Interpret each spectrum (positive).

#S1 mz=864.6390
strong (>30%): 264.2686 [C18H34N+] 520.5086 [C34H66NO2+] 521.5181 522.5214 540.5344 [C34H70NO3+] 541.5399
medium (5-30%): 95.0824 184.0738 227.2018 [C14H27O2+] 247.2440 265.2696 266.2979 282.2744 282.3048 284.2950 [C18H38NO+] 303.3142 317.1978 [C16H29O6+] 424.2346 [C22H34NO7+] 425.2589 502.4986 [C34H64NO+] 503.5001 504.4976 523.5297 538.5261 542.5408 682.5557 760.5372 844.6096
Annotation: Likely formula C46H89NO13 ([M+H]+, ion C46H90NO13+). (p = 0.93). It comes off at 11.1 min.

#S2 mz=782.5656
strong (>30%): 184.0725 782.5664 [precursor]
medium (5-30%): 146.9821 [C2H5NaO4P+] 339.2854 599.4998 [C37H68NaO4+] 600.5028 723.4887
weak (<5%): 86.0966 [C5H12N+] 111.1228 125.0029 157.0982 179.1494 183.9813 186.0728 205.0748 264.2641 337.2709 [C19H38NaO3+] 361.3491 418.3508 442.2312 452.9931 454.3067 468.3433 575.5121 605.6243 637.5451 720.4737 724.5005
Annotation: Composition C42H82NNaO8P+; not identified further. Class: Glycerophospholipids. (p = 0.97). It comes off at 8.1 min.

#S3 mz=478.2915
strong (>30%): 337.2738 [C21H37O3+] 338.2757
medium (5-30%): 81.0729 95.0858 [C7H11+] 107.0823 109.1047 110.1087 121.0321 121.1021 [C9H13+] 123.1186 149.1299 178.0838 187.1465 190.1662 194.1562 216.0641 [C5H15NO6P+] 232.1240 243.2013 245.2192 246.9449 263.2374 [C18H31O+] 272.2980 306.2791 [C20H36NO+] 307.2769 328.3714 338.3022 433.1483 445.3001
Annotation: LPE 18:2, C23H44NO7P, [M+H]+; lysophosphatidylethanolamine by its class-specific fragments. The chain is known only by its carbons and double bonds. It comes off at 6.5 min.

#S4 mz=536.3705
strong (>30%): 264.2676 395.3508 [C25H47O3+]
medium (5-30%): 86.0961 109.1082 123.1195 137.0921 183.1436 216.0580 225.9989 235.1321 [C14H19O3+] 252.2670 254.2928 265.1846 265.2722 270.2772 270.3103 282.2774 288.2903 [C17H38NO2+] 337.3145 364.3542 396.3605 502.4986 520.4987
weak (<5%): 88.0754 [C4H10NO+] 97.0970 137.1340 155.0592 256.2603
Annotation: Level 3: LPE 22:1 | C27H54NO7P | [M+H]+. Double-bond position and branching are not determined. It comes off at 8.3 min.

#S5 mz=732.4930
strong (>30%): 184.0728 687.4427 [C40H64O7P+ loss of C2H7N]
medium (5-30%): 86.0971 [C5H12N+] 104.1042 150.1384 184.1160 185.0781 219.2104 [C16H27+] 264.2700 [C18H34N+] 282.2762 337.2700 339.2779 454.3520 532.5092 [C35H66NO2+] 550.5245 572.4973 589.5341 591.5351 607.3978 608.3887 640.2053 663.4595 686.4338 686.4749 688.4464 689.4490
weak (<5%): 253.2793 533.4438
Annotation: [M+H]+ of PC O-34:8, C42H70NO7P (rule-based lipid annotation). It comes off at 11.7 min.

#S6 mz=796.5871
strong (>30%): 184.0733 655.5663 [C43H75O4+]
medium (5-30%): 109.1057 119.0851 [C9H11+] 157.1022 [C12H13+] 163.1449 185.0831 185.1317 199.1517 228.2009 258.2772 265.2755 267.2736 341.2999 355.2387 [C20H36O3P+] 358.3176 369.3586 551.3415 616.5627 620.5375 [C35H75NO5P+] 651.5232 653.5547 [C43H73O4+] 653.6392 654.5500 655.2614 656.5693 657.5844 [C43H77O4+] 735.5234 [C42H74NO7P+•]
Annotation: Composition C45H83NO8P+; not identified further. Class: Glycerophospholipids. (p = 0.96). It comes off at 12.3 min.

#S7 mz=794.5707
strong (>30%): 184.0744 653.5505 [C43H73O4+]
medium (5-30%): 185.0770 356.2925 654.5562 734.5596
weak (<5%): 86.0981 104.1044 110.1048 121.0630 123.1211 129.1553 146.9848 [C4H4O4P+] 183.9681 186.0806 187.1443 264.2700 [C18H34N+] 341.3009 342.3049 522.6198 605.5469 626.5417 651.5386 [C43H71O4+] 652.5363 655.5554 737.4482 755.1257 780.5396
Annotation: Composition C45H81NO8P+; not identified further. Class: Glycerophospholipids. (p = 1.00). It comes off at 10.2 min.

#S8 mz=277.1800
strong (>30%): 121.0246 149.0236 [C8H5O3+]
medium (5-30%): 95.0455 107.0618 114.9842 117.0656 119.0854 [C9H11+] 123.0834 129.0686 131.0847 136.0838 137.0565 142.0731 143.0852 [C11H11+] 144.0919 150.0255 151.0728 159.0792 163.0747 [C10H11O2+] 165.0495 165.0700 165.0981 179.1032 219.1494 227.1150 235.1704 [C15H23O2+ loss of C2H2O] 236.1727 277.1771 [precursor]
Annotation: Composition C17H25O3+; not identified further. (p = 0.99). It comes off at 7.2 min.

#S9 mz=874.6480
strong (>30%): 689.6421 [C45H85O4+] 690.6440
medium (5-30%): 112.1162 122.0513 144.0633 156.0783 [C4H15NO3P+] 184.0752 199.1433 204.0840 212.0621 294.2926 313.2682 339.2865 340.2784 340.3027 350.1318 352.2821 366.1336 444.8017 540.5475 546.4257 577.5408 610.3837 617.5183 687.6212 691.6534 872.7051 874.6499 [precursor]
Annotation: PS 42:1, C48H92NO10P, [M+H]+; phosphatidylserine by its class-specific fragments. It comes off at 13.3 min.

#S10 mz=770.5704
strong (>30%): 184.0737
medium (5-30%): 86.0944 185.0771 592.5679 [C38H74NO3+] 626.5294 [C37H73NO4P+] 627.5320 628.5390 629.5515 [C41H73O4+] 630.5516 723.4890 754.6238 758.5677 759.5714 760.5801 761.5924 766.5502 768.5870
weak (<5%): 111.9290 146.9805 164.0068 227.1991 341.3054 587.5298 597.4845 721.4768 724.5043 760.6712 767.5515
Annotation: Composition C43H81NO8P+; not identified further. Class: Glycerophospholipids. (p = 1.00). It comes off at 10.3 min.

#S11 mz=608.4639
strong (>30%): 184.0732 425.4009 [C27H53O3+]
medium (5-30%): 88.0727 104.1070 [C5H14NO+] 109.1017 [C8H13+] 123.1157 131.1282 144.0802 [C10H10N+] 149.1320 [C11H17+] 152.0936 185.0752 187.1742 216.1227 [C10H18NO4+] 229.1150 229.2083 254.2807 258.2201 264.2702 [C18H34N+] 271.2239 405.3741 480.5110 506.5583 560.4462 [C31H63NO5P+ loss of CH4O2] 562.5682 587.4341 590.4413 606.5646 608.4653 [precursor]
Annotation: lysophosphatidylcholine; LPC 24:0; C32H66NO7P; [M+H]+. Branching and the place of the chain on the backbone are not determined. It comes off at 10.6 min.

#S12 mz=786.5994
strong (>30%): 184.0729
medium (5-30%): 185.0744 186.0736 443.3325 490.2681 600.5095 [C35H71NO4P+] 603.5304 723.4882 724.4993 784.5615 786.5989 [precursor]
weak (<5%): 86.1001 104.1108 133.0863 144.0779 309.1848 [C21H25O2+] 317.2975 324.1359 [C16H23NO4P+] 412.2633 473.3091 521.2942 529.3492 531.3497 575.2943 578.5220 601.5090 606.5605 783.5872
Annotation: Lipid: PC 36:2 (C44H84NO8P, [M+H]+). It comes off at 7.1 min.

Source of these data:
Organism: Homo sapiens sputum microbiota
Mass spectrometer: maXis
Study design: Co-cultures of cystic fibrosis sputum samples with fermented food samples were grown in the WinCF system. Designs include fermented foods alone, sputum alone, sputum with food, and fermented foods at varying pH.
Material: cystic fibrosis sputum
Treatment: sputum alone (no food)
Study: CF Sputum vs. Food
Repository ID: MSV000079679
